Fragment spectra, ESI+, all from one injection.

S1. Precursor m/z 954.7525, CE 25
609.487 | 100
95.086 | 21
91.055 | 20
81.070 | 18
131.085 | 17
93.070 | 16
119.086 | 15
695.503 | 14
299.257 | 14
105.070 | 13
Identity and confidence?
Lipid: TG 59:12 (C62H96O6, [M+NH4]+). Sum composition; the individual chains are not resolved. Elutes at 918 s.
Peak formulas, by exact mass: 81.070 C6H9+ | 91.055 C7H7+ | 93.070 C7H9+ | 95.086 C7H11+ | 105.070 C8H9+ | 119.086 C9H11+ | 131.085 C10H11+ | 609.487 C40H65O4+ | 695.503 C47H67O4+

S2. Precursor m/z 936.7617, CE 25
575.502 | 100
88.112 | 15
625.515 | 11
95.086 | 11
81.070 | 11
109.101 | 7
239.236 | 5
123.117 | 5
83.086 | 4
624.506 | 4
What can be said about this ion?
Ion formula C57H103NNaO7+; adduct and structure open. This ion alone may not settle the call. Estimated probability 0.94. Elutes at 904 s.
Peak formulas, by exact mass: 81.070 C6H9+ | 83.086 C6H11+ | 88.112 C5H14N+ | 95.086 C7H11+ | 109.101 C8H13+ | 123.117 C9H15+ | 239.236 C16H31O+

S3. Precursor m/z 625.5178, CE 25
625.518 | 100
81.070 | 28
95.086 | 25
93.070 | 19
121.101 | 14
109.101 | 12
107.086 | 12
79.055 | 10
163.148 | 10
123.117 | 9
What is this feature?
Ion formula C41H69O4+; adduct and structure open. Estimated probability 0.94. Elutes at 911 s.
Peak formulas, by exact mass: 79.055 C6H7+ | 81.070 C6H9+ | 93.070 C7H9+ | 95.086 C7H11+ | 107.086 C8H11+ | 109.101 C8H13+ | 121.101 C9H13+ | 123.117 C9H15+ | 163.148 C12H19+ | 625.518 C41H69O4+ precursor

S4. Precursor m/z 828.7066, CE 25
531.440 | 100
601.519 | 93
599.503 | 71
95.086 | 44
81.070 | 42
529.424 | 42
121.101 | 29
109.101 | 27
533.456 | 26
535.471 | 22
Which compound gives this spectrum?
Lipid: TG 49:5 (C52H90O6, [M+NH4]+). Elutes at 915 s.
Peak formulas, by exact mass: 81.070 C6H9+ | 95.086 C7H11+ | 109.101 C8H13+ | 121.101 C9H13+ | 529.424 C34H57O4+ | 531.440 C34H59O4+ | 533.456 C34H61O4+ | 535.471 C34H63O4+ | 599.503 C39H67O4+ | 601.519 C39H69O4+

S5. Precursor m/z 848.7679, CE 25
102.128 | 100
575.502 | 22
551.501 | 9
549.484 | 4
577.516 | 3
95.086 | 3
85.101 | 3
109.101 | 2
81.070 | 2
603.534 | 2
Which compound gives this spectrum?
Ion formula C53H102NO6+; adduct and structure open. Class: Glycerolipids. Estimated probability 0.99. Elutes at 910 s.

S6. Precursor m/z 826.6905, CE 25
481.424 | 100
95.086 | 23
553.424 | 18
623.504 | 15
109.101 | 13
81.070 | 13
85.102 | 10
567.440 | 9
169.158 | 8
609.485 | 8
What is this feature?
Level 3: TG 49:6 | C52H88O6 | [M+NH4]+. Elutes at 901 s.
Peak formulas, by exact mass: 81.070 C6H9+ | 85.102 C6H13+ | 95.086 C7H11+ | 109.101 C8H13+ | 169.158 C11H21O+ | 481.424 C30H57O4+ | 567.440 C37H59O4+ | 623.504 C41H67O4+

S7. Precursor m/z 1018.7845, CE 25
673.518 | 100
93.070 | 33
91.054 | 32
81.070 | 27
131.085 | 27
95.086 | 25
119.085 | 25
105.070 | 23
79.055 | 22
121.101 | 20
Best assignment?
Ion formula C67H104NO6+; adduct and structure open. Class: Glycerolipids. Estimated probability 0.98. Elutes at 914 s.
Peak formulas, by exact mass: 79.055 C6H7+ | 81.070 C6H9+ | 91.054 C7H7+ | 93.070 C7H9+ | 95.086 C7H11+ | 105.070 C8H9+ | 119.085 C9H11+ | 121.101 C9H13+ | 131.085 C10H11+ | 673.518 C45H69O4+

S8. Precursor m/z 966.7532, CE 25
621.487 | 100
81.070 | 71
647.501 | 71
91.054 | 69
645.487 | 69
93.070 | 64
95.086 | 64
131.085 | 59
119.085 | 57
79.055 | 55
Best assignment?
Ion formula C61H101NNaO6+; adduct and structure open. This ion alone may not settle the call. Estimated probability 0.95. Elutes at 898 s.
Peak formulas, by exact mass: 79.055 C6H7+ | 81.070 C6H9+ | 91.054 C7H7+ | 93.070 C7H9+ | 95.086 C7H11+ | 119.085 C9H11+ | 131.085 C10H11+ | 647.501 C41H68NaO4+

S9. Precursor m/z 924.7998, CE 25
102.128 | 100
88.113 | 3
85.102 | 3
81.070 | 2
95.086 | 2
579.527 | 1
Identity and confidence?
Ion formula C59H106NO6+; adduct and structure open. Estimated probability 0.97. Elutes at 901 s.

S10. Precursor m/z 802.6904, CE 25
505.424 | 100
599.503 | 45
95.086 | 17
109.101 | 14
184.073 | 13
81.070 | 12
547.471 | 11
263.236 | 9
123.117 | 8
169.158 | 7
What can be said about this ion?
[M+NH4]+ of TG 47:4, C50H88O6 (rule-based lipid annotation). Elutes at 894 s.
Peak formulas, by exact mass: 81.070 C6H9+ | 95.086 C7H11+ | 109.101 C8H13+ | 123.117 C9H15+ | 169.158 C11H21O+ | 505.424 C32H57O4+ | 547.471 C35H63O4+ | 599.503 C39H67O4+

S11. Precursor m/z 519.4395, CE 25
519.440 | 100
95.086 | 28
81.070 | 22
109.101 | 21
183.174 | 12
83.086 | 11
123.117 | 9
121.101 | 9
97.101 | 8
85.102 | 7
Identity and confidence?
Ion formula C33H59O4+; adduct and structure open. Class: Glycerolipids. Estimated probability 0.94. Elutes at 912 s.
Peak formulas, by exact mass: 81.070 C6H9+ | 83.086 C6H11+ | 85.102 C6H13+ | 95.086 C7H11+ | 97.101 C7H13+ | 109.101 C8H13+ | 121.101 C9H13+ | 123.117 C9H15+ | 183.174 C12H23O+ | 519.440 C33H59O4+ precursor

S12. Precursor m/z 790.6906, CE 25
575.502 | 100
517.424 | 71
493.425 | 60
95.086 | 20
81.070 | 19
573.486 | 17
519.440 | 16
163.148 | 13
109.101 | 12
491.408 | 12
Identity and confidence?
Lipid: TG 46:3 (C49H88O6, [M+NH4]+). Elutes at 916 s.
Peak formulas, by exact mass: 81.070 C6H9+ | 95.086 C7H11+ | 109.101 C8H13+ | 163.148 C12H19+ | 493.425 C31H57O4+ | 517.424 C33H57O4+ | 519.440 C33H59O4+ | 575.502 C37H67O4+

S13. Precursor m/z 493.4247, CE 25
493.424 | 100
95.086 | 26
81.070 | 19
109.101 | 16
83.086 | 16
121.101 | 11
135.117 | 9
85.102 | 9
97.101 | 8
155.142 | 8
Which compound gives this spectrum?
Ion formula C31H57O4+; adduct and structure open. Estimated probability 0.99. May be an in-source fragment of S12. Elutes at 913 s.
Peak formulas, by exact mass: 81.070 C6H9+ | 83.086 C6H11+ | 85.102 C6H13+ | 95.086 C7H11+ | 97.101 C7H13+ | 109.101 C8H13+ | 121.101 C9H13+ | 135.117 C10H15+ | 155.142 C10H19O+ | 493.424 C31H57O4+ precursor

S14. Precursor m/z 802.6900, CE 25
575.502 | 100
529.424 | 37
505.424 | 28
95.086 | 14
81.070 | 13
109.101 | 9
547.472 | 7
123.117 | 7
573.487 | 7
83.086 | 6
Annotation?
[M+NH4]+ of TG 47:4, C50H88O6 (rule-based lipid annotation). Elutes at 915 s.
Peak formulas, by exact mass: 81.070 C6H9+ | 83.086 C6H11+ | 95.086 C7H11+ | 109.101 C8H13+ | 123.117 C9H15+ | 505.424 C32H57O4+ | 529.424 C34H57O4+ | 547.472 C35H63O4+ | 573.487 C37H65O4+ | 575.502 C37H67O4+

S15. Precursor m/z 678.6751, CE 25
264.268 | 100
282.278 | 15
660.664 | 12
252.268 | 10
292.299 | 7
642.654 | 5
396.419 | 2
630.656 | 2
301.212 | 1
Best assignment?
Fragments are those of a ceramide. Mass fits Cer 18:1;O2/26:0, C44H87NO3, as [M+H]+. Elutes at 911 s.
Peak formulas, by exact mass: 642.654 C44H84NO+ (loss of 2 H2O) | 660.664 C44H86NO2+ (loss of H2O)

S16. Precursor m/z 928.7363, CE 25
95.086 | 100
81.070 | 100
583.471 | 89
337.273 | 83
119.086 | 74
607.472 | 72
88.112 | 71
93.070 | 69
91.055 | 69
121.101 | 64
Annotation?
Ion formula C60H98NO6+; adduct and structure open. Class: Glycerolipids. Estimated probability 0.98. Elutes at 896 s.
Peak formulas, by exact mass: 81.070 C6H9+ | 91.055 C7H7+ | 93.070 C7H9+ | 95.086 C7H11+ | 119.086 C9H11+ | 121.101 C9H13+ | 583.471 C38H63O4+ | 607.472 C40H63O4+

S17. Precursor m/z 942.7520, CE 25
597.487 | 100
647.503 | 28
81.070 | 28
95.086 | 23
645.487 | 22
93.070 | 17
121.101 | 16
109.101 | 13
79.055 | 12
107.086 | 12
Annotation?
triacylglycerol; TG 58:11; C61H96O6; [M+NH4]+. Only the total of carbons and double bonds is known. Elutes at 906 s.
Peak formulas, by exact mass: 79.055 C6H7+ | 81.070 C6H9+ | 93.070 C7H9+ | 95.086 C7H11+ | 107.086 C8H11+ | 109.101 C8H13+ | 121.101 C9H13+ | 597.487 C39H65O4+ | 645.487 C43H65O4+ | 647.503 C43H67O4+

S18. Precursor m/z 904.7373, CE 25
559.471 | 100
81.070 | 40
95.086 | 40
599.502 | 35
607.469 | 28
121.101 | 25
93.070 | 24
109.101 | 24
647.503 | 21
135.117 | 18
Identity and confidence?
Ion formula C58H98NO6+; adduct and structure open. Class: Glycerolipids. Estimated probability 0.98. Elutes at 913 s.
Peak formulas, by exact mass: 81.070 C6H9+ | 93.070 C7H9+ | 95.086 C7H11+ | 109.101 C8H13+ | 121.101 C9H13+ | 135.117 C10H15+ | 559.471 C36H63O4+ | 599.502 C39H67O4+ | 647.503 C43H67O4+

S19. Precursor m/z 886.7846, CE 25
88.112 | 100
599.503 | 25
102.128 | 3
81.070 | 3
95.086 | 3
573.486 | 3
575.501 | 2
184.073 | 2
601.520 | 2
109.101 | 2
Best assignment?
Ion formula C56H104NO6+; adduct and structure open. Estimated probability 0.96. Elutes at 916 s.
Peak formulas, by exact mass: 599.503 C39H67O4+

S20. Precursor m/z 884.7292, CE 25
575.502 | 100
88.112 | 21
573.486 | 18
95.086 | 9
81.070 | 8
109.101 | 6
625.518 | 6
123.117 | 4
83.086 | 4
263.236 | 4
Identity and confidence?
Ion formula C53H99NNaO7+; adduct and structure open. This ion alone may not settle the call. Estimated probability 0.96. Elutes at 902 s.
Peak formulas, by exact mass: 81.070 C6H9+ | 83.086 C6H11+ | 88.112 C5H14N+ | 95.086 C7H11+ | 109.101 C8H13+ | 123.117 C9H15+ | 573.486 C35H66NaO4+ | 575.502 C35H68NaO4+ | 625.518 C39H70NaO4+

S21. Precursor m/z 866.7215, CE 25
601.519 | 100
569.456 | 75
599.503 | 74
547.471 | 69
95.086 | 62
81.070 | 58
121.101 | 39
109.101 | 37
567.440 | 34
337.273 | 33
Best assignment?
Lipid: TG 52:7 (C55H92O6, [M+NH4]+). Elutes at 916 s.
Peak formulas, by exact mass: 81.070 C6H9+ | 95.086 C7H11+ | 109.101 C8H13+ | 121.101 C9H13+ | 337.273 C21H37O3+ | 547.471 C35H63O4+ | 567.440 C37H59O4+ | 569.456 C37H61O4+ | 599.503 C39H67O4+ | 601.519 C39H69O4+

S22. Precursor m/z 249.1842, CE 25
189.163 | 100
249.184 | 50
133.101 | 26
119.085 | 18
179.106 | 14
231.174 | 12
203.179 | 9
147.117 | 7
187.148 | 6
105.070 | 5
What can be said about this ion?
Ion formula C16H25O2+; adduct and structure open. Estimated probability 1.00. Elutes at 900 s.
Peak formulas, by exact mass: 105.070 C8H9+ (loss of C8H16O2) | 119.085 C9H11+ (loss of C7H14O2) | 133.101 C10H13+ (loss of C6H12O2) | 147.117 C11H15+ (loss of C5H10O2) | 179.106 C11H15O2+ (loss of C5H10) | 189.163 C14H21+ (loss of C2H4O2) | 203.179 C15H23+ (loss of CH2O2) | 249.184 C16H25O2+ precursor

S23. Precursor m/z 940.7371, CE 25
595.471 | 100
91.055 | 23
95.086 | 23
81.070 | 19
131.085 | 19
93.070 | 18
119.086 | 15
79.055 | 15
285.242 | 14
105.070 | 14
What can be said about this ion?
triacylglycerol; TG 58:12; C61H94O6; [M+NH4]+. Elutes at 899 s.
Peak formulas, by exact mass: 79.055 C6H7+ | 81.070 C6H9+ | 91.055 C7H7+ | 93.070 C7H9+ | 95.086 C7H11+ | 105.070 C8H9+ | 119.086 C9H11+ | 131.085 C10H11+ | 285.242 C17H33O3+ | 595.471 C39H63O4+

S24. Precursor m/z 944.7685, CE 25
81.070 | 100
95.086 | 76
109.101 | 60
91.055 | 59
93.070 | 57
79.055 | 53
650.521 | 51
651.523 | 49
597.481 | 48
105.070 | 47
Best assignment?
Ion formula C61H102NO6+; adduct and structure open. Estimated probability 0.98. Elutes at 896 s.
Peak formulas, by exact mass: 79.055 C6H7+ | 81.070 C6H9+ | 91.055 C7H7+ | 93.070 C7H9+ | 95.086 C7H11+ | 105.070 C8H9+ | 109.101 C8H13+ | 651.523 C42H69NO4+•

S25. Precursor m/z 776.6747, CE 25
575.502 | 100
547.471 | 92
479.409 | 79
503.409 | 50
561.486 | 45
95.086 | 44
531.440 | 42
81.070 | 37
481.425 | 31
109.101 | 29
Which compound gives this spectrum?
Lipid: TG 45:3 (C48H86O6, [M+NH4]+). Sum composition; the individual chains are not resolved. Elutes at 902 s.
Peak formulas, by exact mass: 81.070 C6H9+ | 95.086 C7H11+ | 109.101 C8H13+ | 479.409 C30H55O4+ | 481.425 C30H57O4+ | 503.409 C32H55O4+ | 531.440 C34H59O4+ | 547.471 C35H63O4+ | 575.502 C37H67O4+

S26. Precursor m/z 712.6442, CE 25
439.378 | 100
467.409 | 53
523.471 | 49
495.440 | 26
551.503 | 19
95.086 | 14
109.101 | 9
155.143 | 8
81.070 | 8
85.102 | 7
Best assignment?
triacylglycerol; TG 40:0; C43H82O6; [M+NH4]+. Elutes at 902 s.
Peak formulas, by exact mass: 81.070 C6H9+ | 85.102 C6H13+ | 95.086 C7H11+ | 109.101 C8H13+ | 155.143 C10H19O+ | 439.378 C27H51O4+ | 467.409 C29H55O4+ | 495.440 C31H59O4+ | 523.471 C33H63O4+ (loss of C10H23NO2) | 551.503 C35H67O4+ (loss of C8H19NO2)

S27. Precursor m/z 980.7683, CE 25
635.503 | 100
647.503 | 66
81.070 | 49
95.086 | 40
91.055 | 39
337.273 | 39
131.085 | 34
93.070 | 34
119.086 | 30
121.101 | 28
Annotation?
triacylglycerol; TG 61:13; C64H98O6; [M+NH4]+. Elutes at 907 s.
Peak formulas, by exact mass: 81.070 C6H9+ | 91.055 C7H7+ | 93.070 C7H9+ | 95.086 C7H11+ | 119.086 C9H11+ | 121.101 C9H13+ | 131.085 C10H11+ | 635.503 C42H67O4+ | 647.503 C43H67O4+

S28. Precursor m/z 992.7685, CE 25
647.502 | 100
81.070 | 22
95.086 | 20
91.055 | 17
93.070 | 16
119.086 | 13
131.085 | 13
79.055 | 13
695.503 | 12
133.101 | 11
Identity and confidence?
Ion formula C63H103NNaO6+; adduct and structure open. This ion alone may not settle the call. Estimated probability 0.95. Elutes at 905 s.
Peak formulas, by exact mass: 79.055 C6H7+ | 81.070 C6H9+ | 91.055 C7H7+ | 93.070 C7H9+ | 95.086 C7H11+ | 119.086 C9H11+ | 131.085 C10H11+ | 133.101 C10H13+

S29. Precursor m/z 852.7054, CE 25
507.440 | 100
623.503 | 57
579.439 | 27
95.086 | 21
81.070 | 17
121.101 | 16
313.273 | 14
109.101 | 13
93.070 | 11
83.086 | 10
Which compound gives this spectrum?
[M+NH4]+ of TG 51:7, C54H90O6 (rule-based lipid annotation). Elutes at 916 s.
Peak formulas, by exact mass: 81.070 C6H9+ | 83.086 C6H11+ | 93.070 C7H9+ | 95.086 C7H11+ | 109.101 C8H13+ | 121.101 C9H13+ | 507.440 C32H59O4+ | 623.503 C41H67O4+

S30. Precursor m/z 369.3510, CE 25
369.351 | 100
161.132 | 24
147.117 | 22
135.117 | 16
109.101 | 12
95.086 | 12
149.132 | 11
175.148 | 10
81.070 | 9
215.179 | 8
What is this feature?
Ion formula C27H45+; adduct and structure open. Estimated probability 1.00. Elutes at 896 s.
Peak formulas, by exact mass: 81.070 C6H9+ | 95.086 C7H11+ | 109.101 C8H13+ | 135.117 C10H15+ | 147.117 C11H15+ | 149.132 C11H17+ | 161.132 C12H17+ | 175.148 C13H19+ (loss of C14H26) | 215.179 C16H23+ (loss of C11H22) | 369.351 C27H45+ precursor

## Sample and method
Mass spectrometer: Thermo Q Exactive Plus Orbitrap
Study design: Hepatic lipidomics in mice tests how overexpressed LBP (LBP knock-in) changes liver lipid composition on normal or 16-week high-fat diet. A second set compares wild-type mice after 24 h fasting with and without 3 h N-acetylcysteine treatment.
Sample: method: positive mode, reversed phase C18; run type: pooled QC; chromatography: Reversed phase; ACQUITY UPLC CSH C18 (100 x 2.1mm,1.7um); material: Liver
Dataset: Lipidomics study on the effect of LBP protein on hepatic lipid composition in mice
